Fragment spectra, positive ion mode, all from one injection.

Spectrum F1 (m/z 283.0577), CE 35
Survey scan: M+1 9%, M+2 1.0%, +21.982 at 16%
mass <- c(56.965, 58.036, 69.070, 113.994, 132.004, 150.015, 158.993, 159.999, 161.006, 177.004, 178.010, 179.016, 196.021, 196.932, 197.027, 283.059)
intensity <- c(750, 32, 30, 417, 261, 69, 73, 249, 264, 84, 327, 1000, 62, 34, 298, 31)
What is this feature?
No annotation. Observed at 107 s.

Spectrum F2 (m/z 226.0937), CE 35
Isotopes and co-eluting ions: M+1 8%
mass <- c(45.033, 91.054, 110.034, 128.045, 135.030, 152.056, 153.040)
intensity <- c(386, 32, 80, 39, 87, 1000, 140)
assignment <- c(NA, NA, "C4H4N3O+", "C4H6N3O2+", "C5H3N4O+", "C5H6N5O+", "C5H5N4O2+")
Annotation?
Formula C8H11N5O3, ion [M+H]+. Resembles Acyclovir (Nc1nc2c(ncn2COCCO)c(=O)[nH]1) but not peak for peak; possibly an isomer. Class: Organoheterocyclic compounds / Imidazopyrimidines. Observed at 122 s.

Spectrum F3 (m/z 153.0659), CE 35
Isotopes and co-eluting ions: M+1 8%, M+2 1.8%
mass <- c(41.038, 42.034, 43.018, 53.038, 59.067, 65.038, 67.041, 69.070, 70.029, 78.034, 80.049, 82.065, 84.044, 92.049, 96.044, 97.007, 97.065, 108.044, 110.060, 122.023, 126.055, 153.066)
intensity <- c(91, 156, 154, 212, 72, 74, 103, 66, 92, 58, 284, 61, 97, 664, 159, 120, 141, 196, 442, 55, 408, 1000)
assignment <- c("C3H5+", "C2H4N+", "C2H3O+", "C4H5+", NA, "C5H5+", NA, "C5H9+", "C3H4NO+", "C5H4N+", "C5H6N+", "C5H8N+", "C4H6NO+", "C6H6N+", "C5H6NO+", NA, "C6H9O+", "C6H6NO+", "C6H8NO+", "C6H4NO2+", "C6H8NO2+", "C7H9N2O2+ (precursor)")
Identity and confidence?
[M+H]+ of C7H8N2O2: N1-Methyl-2-pyridone-5-carboxamide, Cn1cc(C(N)=O)ccc1=O, or an isomer much like it. Class: Pyridines and derivatives. (p = 0.93). Observed at 146 s.
Possible structures for C7H8N2O2 [M+H]+ (probability): N1-Methyl-2-pyridone-5-carboxamide, Cn1cc(C(N)=O)ccc1=O, p=46% | none of these, p=54%

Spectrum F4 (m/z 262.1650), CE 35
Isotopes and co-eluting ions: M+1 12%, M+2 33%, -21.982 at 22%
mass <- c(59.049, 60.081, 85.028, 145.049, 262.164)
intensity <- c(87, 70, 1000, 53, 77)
assignment <- c("C3H7O+", "C3H10N+", "C4H5O2+", "C6H9O4+", "C12H24NO5+ (precursor)")
Identity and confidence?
Lipid: CAR 5:0;O (C12H23NO5, [M+H]+). Observed at 168 s.

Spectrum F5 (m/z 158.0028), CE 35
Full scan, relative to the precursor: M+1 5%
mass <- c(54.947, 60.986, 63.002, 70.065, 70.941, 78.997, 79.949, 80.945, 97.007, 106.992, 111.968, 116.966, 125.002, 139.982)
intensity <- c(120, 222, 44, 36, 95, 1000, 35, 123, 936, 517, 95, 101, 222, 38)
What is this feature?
Unassigned. Observed at 169 s.

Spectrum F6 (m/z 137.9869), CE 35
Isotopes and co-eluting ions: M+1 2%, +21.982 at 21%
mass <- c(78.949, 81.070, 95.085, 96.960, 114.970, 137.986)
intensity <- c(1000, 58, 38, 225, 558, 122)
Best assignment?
Unknown. Observed at 176 s.

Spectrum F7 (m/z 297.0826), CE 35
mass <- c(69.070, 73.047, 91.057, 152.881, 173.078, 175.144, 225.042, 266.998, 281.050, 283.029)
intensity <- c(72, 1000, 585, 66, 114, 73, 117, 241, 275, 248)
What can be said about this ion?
Unknown. Observed at 178 s.

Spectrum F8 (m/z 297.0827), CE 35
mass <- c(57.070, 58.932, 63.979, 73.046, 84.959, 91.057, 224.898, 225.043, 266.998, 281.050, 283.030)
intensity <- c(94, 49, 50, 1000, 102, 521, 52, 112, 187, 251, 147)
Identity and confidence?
No confident match or formula. Observed at 195 s.

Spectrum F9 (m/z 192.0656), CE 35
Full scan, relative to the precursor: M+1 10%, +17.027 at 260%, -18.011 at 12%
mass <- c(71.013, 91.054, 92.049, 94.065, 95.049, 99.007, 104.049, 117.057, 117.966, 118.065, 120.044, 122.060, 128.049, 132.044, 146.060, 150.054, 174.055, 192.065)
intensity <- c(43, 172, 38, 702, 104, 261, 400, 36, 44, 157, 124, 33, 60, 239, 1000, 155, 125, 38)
assignment <- c("C3H3O2+", "C7H7+", NA, "C6H8N+", "C6H7O+", "C4H3O3+", "C7H6N+", NA, NA, "C8H8N+", "C7H6NO+", NA, "C9H6N+", "C8H6NO+", "C9H8NO+", "C8H8NO2+", "C10H8NO2+", "C10H10NO3+ (precursor)")
Identity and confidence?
C10H10NO3+; most likely C10H9NO3 as [M+H]+. No structure assigned. (p = 0.93). Observed at 219 s.
Possible structures for C10H9NO3 [M+H]+ (probability): 4-anilino-4-oxobut-2-enoic acid, O=C(O)C=CC(=O)Nc1ccccc1, p=21% | Kynurenine Yellow, O=C1CC(C(=O)O)Nc2ccccc21, p=6% | 4-(4-aminophenyl)-4-oxobut-2-enoic acid, Nc1ccc(C(=O)C=CC(=O)O)cc1, p=5% | 3-hydroxy-3,4-dihydro-1H-1-benzazepine-2,5-dione, O=C1CC(O)C(=O)Nc2ccccc21, p=3% | 4-(2-aminophenyl)-4-oxobut-2-enoic acid, Nc1ccccc1C(=O)C=CC(=O)O, p=3% | none of these, p=62%

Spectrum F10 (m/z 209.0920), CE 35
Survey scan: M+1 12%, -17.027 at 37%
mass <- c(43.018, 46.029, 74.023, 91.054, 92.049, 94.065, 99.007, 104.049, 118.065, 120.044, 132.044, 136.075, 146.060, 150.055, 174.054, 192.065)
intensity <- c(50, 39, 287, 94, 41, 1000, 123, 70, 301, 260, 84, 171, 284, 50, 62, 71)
assignment <- c("C2H3O+", "CH4NO+", "C2H4NO2+", "C7H7+", "C6H6N+ (*c1ccccc1N)", "C6H8N+ (*c1ccccc1N)", "C4H3O3+", "C7H6N+", "C8H8N+", "C7H6NO+ (*C(=O)c1ccccc1N)", "C8H6NO+", "C8H10NO+ (*CC(=O)c1ccccc1N)", "C9H8NO+", "C8H8NO2+", "C10H8NO2+", "C10H10NO3+")
What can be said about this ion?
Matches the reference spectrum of Kynurenine. Formula C10H12N2O3, ion [M+H]+, structure Nc1ccccc1C(=O)CC(N)C(=O)O. Class: Organic oxygen compounds > Organooxygen compounds. Observed at 220 s.

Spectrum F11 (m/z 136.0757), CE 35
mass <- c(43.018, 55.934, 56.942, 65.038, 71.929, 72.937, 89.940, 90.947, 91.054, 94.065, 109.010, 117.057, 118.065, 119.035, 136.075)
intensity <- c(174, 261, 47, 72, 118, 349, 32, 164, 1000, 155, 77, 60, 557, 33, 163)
assignment <- c("C2H3O+", NA, NA, "C5H5+", NA, NA, NA, NA, "C7H7+", "C6H8N+", NA, NA, "C8H8N+", NA, "C8H10NO+ (precursor)")
What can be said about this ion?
Composition C8H10NO+; not identified further. May be an in-source fragment. (p = 1.00). Observed at 221 s.

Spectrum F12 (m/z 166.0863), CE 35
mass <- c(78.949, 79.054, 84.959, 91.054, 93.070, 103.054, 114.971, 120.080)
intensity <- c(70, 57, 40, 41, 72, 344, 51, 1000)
assignment <- c(NA, "C6H7+ (*c1ccccc1)", NA, "C7H7+ benzyl/tropylium", "C7H9+ (*Cc1ccccc1)", "C8H7+", NA, "C8H10N+ phenylalanine immonium")
Identity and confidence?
[M+H]+, C9H11NO2, NC(Cc1ccccc1)C(=O)O, Phenylalanine [level 2]. (Organic acids and derivatives > Carboxylic acids and derivatives). Observed at 239 s.

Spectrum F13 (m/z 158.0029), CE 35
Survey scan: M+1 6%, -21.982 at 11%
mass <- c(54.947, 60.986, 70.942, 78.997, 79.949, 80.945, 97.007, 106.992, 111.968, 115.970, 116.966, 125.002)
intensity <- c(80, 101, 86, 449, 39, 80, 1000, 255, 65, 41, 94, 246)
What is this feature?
No confident match or formula. Observed at 265 s.

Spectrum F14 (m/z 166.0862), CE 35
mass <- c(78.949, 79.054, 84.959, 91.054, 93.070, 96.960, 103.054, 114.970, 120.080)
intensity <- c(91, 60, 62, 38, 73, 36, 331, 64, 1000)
assignment <- c(NA, "C6H7+ (*c1ccccc1)", NA, "C7H7+ benzyl/tropylium", "C7H9+ (*Cc1ccccc1)", NA, "C8H7+", NA, "C8H10N+ phenylalanine immonium")
Best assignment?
[M+H]+, C9H11NO2, NC(Cc1ccccc1)C(=O)O, Phenylalanine [level 2]. Belongs to Organic acids and derivatives / Carboxylic acids and derivatives. Observed at 271 s.

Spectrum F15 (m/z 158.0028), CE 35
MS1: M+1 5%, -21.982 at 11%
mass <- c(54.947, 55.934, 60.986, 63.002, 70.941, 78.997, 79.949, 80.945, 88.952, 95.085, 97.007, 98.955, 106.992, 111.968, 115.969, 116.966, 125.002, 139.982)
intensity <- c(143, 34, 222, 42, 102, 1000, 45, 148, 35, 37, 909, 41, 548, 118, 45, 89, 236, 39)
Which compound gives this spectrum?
No confident match or formula. Observed at 272 s.

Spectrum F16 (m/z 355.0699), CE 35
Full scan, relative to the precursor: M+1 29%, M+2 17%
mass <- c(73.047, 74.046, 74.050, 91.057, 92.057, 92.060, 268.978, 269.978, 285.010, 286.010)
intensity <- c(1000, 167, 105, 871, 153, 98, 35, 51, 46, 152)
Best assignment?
Unassigned. Observed at 289 s.

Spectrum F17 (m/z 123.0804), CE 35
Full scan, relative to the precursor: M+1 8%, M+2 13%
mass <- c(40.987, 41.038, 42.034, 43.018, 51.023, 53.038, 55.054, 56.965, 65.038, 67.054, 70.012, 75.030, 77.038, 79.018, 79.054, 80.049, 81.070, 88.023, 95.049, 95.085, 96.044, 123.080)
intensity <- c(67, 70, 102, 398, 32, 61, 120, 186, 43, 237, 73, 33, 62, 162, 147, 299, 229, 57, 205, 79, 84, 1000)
assignment <- c(NA, "C3H5+", NA, "C2H3O+", "C4H3+", "C4H5+", "C4H7+", NA, "C5H5+", "C5H7+", NA, NA, "C6H5+", "C5H3O+", "C6H7+", NA, "C6H9+", NA, "C6H7O+", "C7H11+", NA, "C8H11O+ (precursor)")
Which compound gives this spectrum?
Composition C8H11O+; not identified further. (p = 1.00). Observed at 302 s.

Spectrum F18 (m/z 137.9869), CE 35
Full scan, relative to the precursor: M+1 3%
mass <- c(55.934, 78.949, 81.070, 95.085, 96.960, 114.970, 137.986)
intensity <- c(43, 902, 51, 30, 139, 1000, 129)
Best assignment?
Unknown. Observed at 305 s.

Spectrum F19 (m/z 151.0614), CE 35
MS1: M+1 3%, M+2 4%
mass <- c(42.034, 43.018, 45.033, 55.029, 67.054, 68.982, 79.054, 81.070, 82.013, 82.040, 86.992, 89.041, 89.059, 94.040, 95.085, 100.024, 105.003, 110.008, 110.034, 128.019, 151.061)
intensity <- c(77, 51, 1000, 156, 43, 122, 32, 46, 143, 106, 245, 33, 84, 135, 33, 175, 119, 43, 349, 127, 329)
assignment <- c("C2H4N+", "C2H3O+", "C2H5O+", "C2H3N2+", NA, NA, NA, NA, NA, "C3H4N3+", NA, NA, NA, "C4H4N3+", NA, NA, NA, NA, "C4H4N3O+", NA, "C6H7N4O+ (precursor)")
Which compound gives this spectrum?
Composition C6H7N4O+; not identified further. Class: Imidazopyrimidines. (p = 0.94). Observed at 310 s.

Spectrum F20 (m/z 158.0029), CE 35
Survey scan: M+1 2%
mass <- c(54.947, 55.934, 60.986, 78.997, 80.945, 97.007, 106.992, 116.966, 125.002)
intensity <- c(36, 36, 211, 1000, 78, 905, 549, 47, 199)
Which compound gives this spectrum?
Unassigned. Observed at 312 s.

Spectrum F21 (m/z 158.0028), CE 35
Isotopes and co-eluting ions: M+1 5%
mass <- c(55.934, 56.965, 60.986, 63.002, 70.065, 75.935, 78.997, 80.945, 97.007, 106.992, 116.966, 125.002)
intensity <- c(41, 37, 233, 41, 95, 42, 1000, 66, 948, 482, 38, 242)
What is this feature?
Unassigned. Observed at 329 s.

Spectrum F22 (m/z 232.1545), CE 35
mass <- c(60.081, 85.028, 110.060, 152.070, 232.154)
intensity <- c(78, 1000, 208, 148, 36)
assignment <- c("C3H10N+", "C4H5O2+", "C6H8NO+", "C8H10NO2+", "C11H22NO4+ (precursor)")
Which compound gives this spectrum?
Composition C11H22NO4+; not identified further. Class: Fatty Acyls. (p = 1.00). Observed at 332 s.

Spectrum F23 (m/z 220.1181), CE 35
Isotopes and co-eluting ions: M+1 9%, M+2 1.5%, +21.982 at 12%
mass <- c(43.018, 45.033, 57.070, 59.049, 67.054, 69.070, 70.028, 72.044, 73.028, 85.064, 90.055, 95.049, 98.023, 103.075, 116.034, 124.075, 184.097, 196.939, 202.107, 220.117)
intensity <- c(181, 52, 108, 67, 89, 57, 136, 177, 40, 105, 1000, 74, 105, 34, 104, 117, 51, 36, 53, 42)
assignment <- c("C2H3O+", "C2H5O+", "C4H9+", "C3H7O+", "C5H7+", "C5H9+", "C3H4NO+", "C3H6NO+", "C3H5O2+", "C5H9O+", "C3H8NO2+", "C6H7O+", "C4H4NO2+", "C5H11O2+ (*C(O)C(C)(C)CO)", "C4H6NO3+ (*C(=O)NCCC(=O)O)", "C7H10NO+", "C9H14NO3+", NA, "C9H16NO4+", "C9H18NO5+ (precursor)")
Identity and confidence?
[M+H]+, C9H17NO5, CC(C)(CO)C(O)C(=O)NCCC(=O)O, pantothenic acid [level 2]. Compound class: Organooxygen compounds. Observed at 334 s.

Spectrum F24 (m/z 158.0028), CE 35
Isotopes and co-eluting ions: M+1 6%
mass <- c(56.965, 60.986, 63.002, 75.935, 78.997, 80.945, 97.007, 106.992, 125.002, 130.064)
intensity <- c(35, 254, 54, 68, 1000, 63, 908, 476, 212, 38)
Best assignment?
Not annotated. Observed at 349 s.

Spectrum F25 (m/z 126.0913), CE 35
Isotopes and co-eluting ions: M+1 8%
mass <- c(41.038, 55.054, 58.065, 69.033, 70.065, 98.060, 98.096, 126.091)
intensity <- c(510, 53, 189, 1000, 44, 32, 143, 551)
assignment <- c("C3H5+", "C4H7+", "C3H8N+", "C4H5O+", "C4H8N+", NA, "C6H12N+", "C7H12NO+ (precursor)")
Identity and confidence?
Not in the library, but it fragments like N-Vinyl-2-pyrrolidone (C=CN1CCCC1=O) offset by +14.0157 = +CH2. Likely C7H11NO, observed as [M+H]+. Most simply one more CH2 (methylated form or homolog), position undetermined. Observed at 361 s.

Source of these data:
Species: Homo sapiens
Instrument: Thermo Orbitrap Fusion Lumos Tribrid
Study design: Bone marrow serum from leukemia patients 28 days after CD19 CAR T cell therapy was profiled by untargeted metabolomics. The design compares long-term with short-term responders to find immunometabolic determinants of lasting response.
Time: day 28 after CAR T infusion
Clinical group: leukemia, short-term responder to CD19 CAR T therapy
Material: bone marrow serum
Treatment: CD19 CAR T cell therapy
Method: reversed-phase positive
Title: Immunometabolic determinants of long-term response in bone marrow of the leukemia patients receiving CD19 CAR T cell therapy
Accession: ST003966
